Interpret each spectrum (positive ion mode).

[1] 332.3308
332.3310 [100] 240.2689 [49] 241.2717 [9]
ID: Benzyl-dimethyl-tetradecylammonium, CCCCCCCCCCCCCC[N+](C)(C)Cc1ccccc1 or a close isomer (C23H42N, [M]+). Class: Benzene and substituted derivatives. Confidence 0.93. Retention 107 s.
Structure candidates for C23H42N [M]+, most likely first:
  Benzyl-dimethyl-tetradecylammonium, CCCCCCCCCCCCCC[N+](C)(C)Cc1ccccc1: 0.93
  not listed: 0.07

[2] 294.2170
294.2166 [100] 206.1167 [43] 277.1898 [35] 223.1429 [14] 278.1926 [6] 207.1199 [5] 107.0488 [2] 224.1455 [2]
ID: C16H28N3O2+; most likely C16H27N3O2 as [M+H]+. No structure assigned. Confidence 0.93. Retention 475 s.
Structure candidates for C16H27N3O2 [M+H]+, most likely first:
  NCCCCNCCCNC(=O)CCc1ccc(O)cc1 (in silico): 0.16
  NCCCNCCCCNC(=O)CCc1ccc(O)cc1 (in silico): 0.04
  not listed: 0.80

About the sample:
Run details: method: HILIC, positive mode, MS/MS, Q-TOF; run type: pooled QC
Dataset: Metabolomics Workbench ST000327 - GNPS - Primary metabolites at different points along dog gastrointestinal tract (HILIC chromatography)
Keywords: Metabolomics Workbench, ST000327, Metabolomics
